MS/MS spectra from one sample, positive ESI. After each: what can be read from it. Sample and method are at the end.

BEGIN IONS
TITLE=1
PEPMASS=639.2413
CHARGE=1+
81.0698 283 C6H9+
259.0959 979 C15H15O4+
361.1428 272 C23H21O4+
375.1220 210 C23H19O5+
389.1405 250
405.1301 241
449.1990 319
459.1859 249 C21H31O11+
463.2109 402 C28H31O6+
473.1943 662 C29H29O6+
477.1924 391
491.2058 939 C29H31O7+
495.2011 284 C28H31O8+
501.1901 528 C30H29O7+
509.2163 604 C29H33O8+
519.2004 999 C30H31O8+
537.2115 966 C30H33O9+
551.2264 613 C31H35O9+
561.2104 460 C32H33O9+
579.2210 775 C32H35O10+
597.2315 374 C32H37O11+
639.2416 679 C34H39O12+ (precursor)
END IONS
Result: C34H38O12, [M+H]+, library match (level 2). SMILES CC(=O)OC1(C)C(=O)C2=COC3(C=C2C(=C2C(=O)C(C)(OC(C)=O)C(=O)C4=COC5(CCCC(C)O5)CC42)C1=O)CCCC(C)O3. It comes off at 7.5 min.

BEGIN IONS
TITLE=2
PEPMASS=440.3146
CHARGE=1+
62.0602 161 C2H8NO+
81.0697 159 C6H9+
95.0853 249 C7H11+
102.0911 177 C5H12NO+
107.0853 326 C8H11+
109.1009 155 C8H13+
119.0853 167 C9H11+
121.1009 359 C9H13+
123.1165 332 C9H15+
135.1166 154 C10H15+
140.1067 214 C8H14NO+
147.1165 173 C11H15+
161.1321 209 C12H17+
163.1477 214 C12H19+
166.0858 999 C9H12NO2+
217.1945 176 C16H25+
220.1691 187 C14H22NO+
283.2624 478 C18H35O2+
340.3199 800
394.3093 366 C27H40NO+
422.3043 571 C28H40NO2+
440.3148 997 C28H42NO3+ (precursor)
END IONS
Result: Ion formula C28H42NO3+; adduct and structure open. It comes off at 7.4 min.

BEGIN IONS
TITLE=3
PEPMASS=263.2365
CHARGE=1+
67.0542 375 C5H7+
69.0698 100 C5H9+
81.0697 587 C6H9+
83.0853 115 C6H11+
93.0697 113 C7H9+
95.0854 619 C7H11+
107.0854 98 C8H11+
109.1010 409 C8H13+
119.0853 78 C9H11+
121.1010 158 C9H13+
123.1166 247 C9H15+
133.1010 133 C10H13+
135.1166 97 C10H15+
137.1322 109 C10H17+
147.1165 112 C11H15+
149.1322 108 C11H17+
151.1478 85 C11H19+
161.1321 121 C12H17+
163.1478 96 C12H19+
165.1635 87 C12H21+
245.2259 332 C18H29+
263.2364 999 C18H31O+ (precursor)
END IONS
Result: Ion formula C18H31O+; adduct and structure open. It comes off at 7.5 min.

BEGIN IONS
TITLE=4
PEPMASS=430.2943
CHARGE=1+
161.1321 111 C12H17+
163.1477 64 C12H19+
170.1172 303 C9H16NO2+ (piece *c1c(O)c(C(C)CC)n(C)c1O)
182.1172 269 C10H16NO2+
196.0962 81 C10H14NO3+ (piece *C(=O)c1c(O)c(C(C)CC)n(C)c1O)
196.1331 62 C11H18NO2+
213.1634 53 C16H21+
214.1069 999 C10H16NO4+
215.1103 48
225.1635 54 C17H21+
243.1739 49 C17H23O+
261.1843 43 C17H25O2+ (piece *C(=O)C1C2C(C)CC(C)CC2C=CC1C1(C)OC1C)
316.2263 59 C20H30NO2+
340.2261 116 C22H30NO2+
355.2133 49
358.2371 121 C22H32NO3+ (piece *C1C=CC2CC(C)CC(C)C2C1C(=O)c1c(O)c(C(C)CC)n(C)c1O)
384.2889 50 C25H38NO2+
388.2838 55 C24H38NO3+
394.2731 174 C26H36NO2+
412.2835 825 C26H38NO3+
413.2870 115
430.2936 124 C26H40NO4+ (precursor)
END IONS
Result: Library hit: CCC(C)c1c(O)c(C(=O)C2C3C(C)CC(C)CC3C=CC2C2(C)OC2C)c(O)n1C; C26H39NO4; [M+H]+. It comes off at 7.2 min.

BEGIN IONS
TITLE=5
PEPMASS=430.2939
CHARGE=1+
119.0854 40 C9H11+
161.1321 101 C12H17+
163.1478 73 C12H19+
170.1172 307 C9H16NO2+ (piece *c1c(O)c(C(C)CC)n(C)c1O)
182.1172 261 C10H16NO2+
196.0964 77 C10H14NO3+ (piece *C(=O)c1c(O)c(C(C)CC)n(C)c1O)
196.1331 61 C11H18NO2+
213.1634 61 C16H21+
214.1069 999 C10H16NO4+
215.1105 61
225.1633 54 C17H21+
243.1737 40 C17H23O+
261.1844 39 C17H25O2+ (piece *C(=O)C1C2C(C)CC(C)CC2C=CC1C1(C)OC1C)
316.2260 69 C20H30NO2+
340.2262 112 C22H30NO2+
358.2368 123 C22H32NO3+ (piece *C1C=CC2CC(C)CC(C)C2C1C(=O)c1c(O)c(C(C)CC)n(C)c1O)
384.2889 48 C25H38NO2+
388.2839 60 C24H38NO3+
394.2732 191 C26H36NO2+
412.2836 867 C26H38NO3+
413.2869 144
430.2939 140 C26H40NO4+ (precursor)
END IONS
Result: [M+H]+ of C26H39NO4; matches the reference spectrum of Oc1c(C(=O)C2C3C(C)CC(C)CC3C=CC2C2(C)OC2C)c(O)n(C)c1C(C)CC. It comes off at 7.4 min.

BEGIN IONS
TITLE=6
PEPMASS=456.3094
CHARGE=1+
69.0699 209 C5H9+
83.0490 160 C5H7O+
86.0963 151 C5H12N+
95.0854 156 C7H11+
107.0853 165 C8H11+
111.0802 191 C7H11O+
119.0854 152 C9H11+
121.1010 155 C9H13+
123.1167 137 C9H15+
133.1010 138 C10H13+
159.1164 119 C12H15+
187.1116 237 C13H15O+
187.1477 237 C14H19+
201.1271 200 C14H17O+
220.1692 999 C14H22NO+
221.1727 148
234.1848 959 C15H24NO+
331.0696 205
420.2889 228 C28H38NO2+
425.1555 342
438.2997 530 C28H40NO3+
456.3118 281 C28H42NO4+ (precursor)
END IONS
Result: Ion formula C28H42NO4+; adduct and structure open. It comes off at 7.2 min.

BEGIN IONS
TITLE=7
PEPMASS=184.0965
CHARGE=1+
72.0807 26 C4H10N+
81.0697 35 C6H9+
83.0490 34 C5H7O+
93.0698 23 C7H9+
97.0647 44 C6H9O+
111.0802 25 C7H11O+
121.0645 39 C8H9O+
121.1010 33
123.0438 21 C7H7O2+
124.0754 27 C7H10NO+
125.0232 21 C6H5O3+
125.0595 289 C7H9O2+
139.0751 382 C8H11O2+
140.0786 23
141.9833 26
142.0496 68 C6H8NO3+
142.0860 57 C7H12NO2+
157.0857 57 C8H13O3+
165.0905 22
166.0857 113 C9H12NO2+
167.0699 228 C9H11O3+
184.0964 999 C9H14NO3+ (precursor)
END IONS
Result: Ion formula C9H14NO3+; adduct and structure open. It comes off at 7.4 min.

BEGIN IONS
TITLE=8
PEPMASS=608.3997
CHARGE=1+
58.0653 220 C3H8N+
69.0699 107 C5H9+
86.0598 120 C4H8NO+
100.1119 175 C6H14N+
109.1009 75 C8H13+
114.0548 465 C5H8NO2+
157.0969 414 C7H13N2O2+
175.1073 141 C7H15N2O3+
194.1172 999 C11H16NO2+
212.1277 111 C11H18NO3+
213.1594 127 C11H21N2O2+
271.1648 169 C13H23N2O4+
283.1647 69 C14H23N2O4+
340.2220 126 C17H30N3O4+
368.2546 152 C19H34N3O4+
377.3189 131 C28H41+
453.3061 786 C23H41N4O5+
454.3080 115
467.3723 128
481.3011 613 C24H41N4O6+
482.3055 92
608.4011 386 C31H54N5O7+ (precursor)
END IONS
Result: Likely formula C31H53N5O7 ([M+H]+, ion C31H54N5O7+). Likely class: Peptidomimetics. It comes off at 7.5 min.
Chance of each structure for C31H53N5O7 [M+H]+: CCC(C)C1NC(=O)C2CCCN2C(=O)C(C(C)CC)OC(=O)CCNC(=O)C(C)N(C)C(=O)C(C(C)CC)N(C)C1=O, p=0.07; CCC(C)C1N=C(O)C2CCCN2C(=O)C(CC(C)C)OC(=O)CCN=C(O)C(C)N(C)C(=O)C(C(C)CC)N(C)C1=O, p=0.06; other, p=0.87

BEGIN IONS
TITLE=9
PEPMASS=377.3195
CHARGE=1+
55.0545 35
57.0701 204 C4H9+
67.0542 41 C5H7+
69.0698 999 C5H9+
81.0697 163 C6H9+
83.0854 291 C6H11+
95.0854 56 C7H11+
107.0853 39
109.1010 64 C8H13+
125.1323 121 C9H17+
157.1009 114 C12H13+
159.1165 58 C12H15+
183.1165 86 C14H15+
197.1322 39
199.1478 41 C15H19+
211.1477 53 C16H19+
225.1633 40 C17H21+
251.1789 172 C19H23+
252.1862 118 C19H24+•
253.1943 134 C19H25+
293.2258 102 C22H29+
377.3195 558 C28H41+ (precursor)
END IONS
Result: Ion formula C28H41+; adduct and structure open. It comes off at 7.5 min.

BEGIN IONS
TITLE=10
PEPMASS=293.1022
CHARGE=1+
67.0552 51
69.0709 33
81.0708 84
95.0865 95
109.1009 46
201.0907 75 C13H13O2+
203.1058 33 C13H15O2+
211.0751 49 C14H11O2+
213.0908 59 C14H13O2+
229.0855 230 C14H13O3+
231.1009 42 C14H15O3+
236.0915 39
237.0123 36
237.0851 130
239.0696 66 C15H11O3+
247.0958 30
257.0804 999 C15H13O4+
258.0836 88
264.0522 110
275.0909 346 C15H15O5+
275.2002 34
276.0944 38
END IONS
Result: C15H16O6, [M+H]+: Altenuene or an isomer (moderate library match). COc1cc(O)c2c(c1)C1=CC(O)C(O)CC1(C)OC2=O. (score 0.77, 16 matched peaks). It comes off at 7.6 min.

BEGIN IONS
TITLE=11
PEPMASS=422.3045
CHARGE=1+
57.0701 114 C4H9+
86.0962 289 C5H12N+
105.0697 86 C8H9+
119.0853 147 C9H11+
121.1009 115 C9H13+
133.0646 91 C9H9O+
133.1009 128 C10H13+
147.1165 216 C11H15+
161.1321 161 C12H17+
185.1321 93 C14H17+
203.1426 500 C14H19O+
220.1691 309 C14H22NO+
291.0949 110
291.2100 92 C22H27+
298.2155 86 C20H28NO+
319.0901 87
336.1072 86
337.1008 132
394.3093 624 C27H40NO+
395.3130 129
404.2936 158 C28H38NO+
422.3040 999 C28H40NO2+ (precursor)
END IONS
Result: Tentative composition C28H40NO2+. It comes off at 7.4 min.

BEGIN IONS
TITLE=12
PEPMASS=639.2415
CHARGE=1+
259.0959 795 C15H15O4+
361.1426 196 C23H21O4+
405.1299 172
423.1420 170 C24H23O7+
449.1990 238
459.1867 170 C21H31O11+
463.2115 264 C28H31O6+
473.1946 538 C29H29O6+
477.1912 345 C28H29O7+
483.1760 191
491.2060 792 C29H31O7+
495.2009 215 C28H31O8+
501.1898 420 C30H29O7+
509.2158 492 C29H33O8+
519.2004 999 C30H31O8+
520.2034 187
537.2109 963 C30H33O9+
551.2267 594 C31H35O9+
561.2101 486 C32H33O9+
579.2210 982 C32H35O10+
597.2313 451 C32H37O11+
639.2418 947 C34H39O12+ (precursor)
END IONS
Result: [M+H]+ of C34H38O12; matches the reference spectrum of CC(=O)OC1(C)C(=O)C2=COC3(C=C2C(=C2C(=O)C(C)(OC(C)=O)C(=O)C4=COC5(CCCC(C)O5)CC42)C1=O)CCCC(C)O3. It comes off at 7.3 min.

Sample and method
Species: Alternaria
MS platform: Q Exactive
Time: 3 weeks
Extract: ethyl acetate
Material: fungal culture extract
Method: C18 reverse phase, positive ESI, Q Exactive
Study: Chemical and Genetic Fungal Diversity
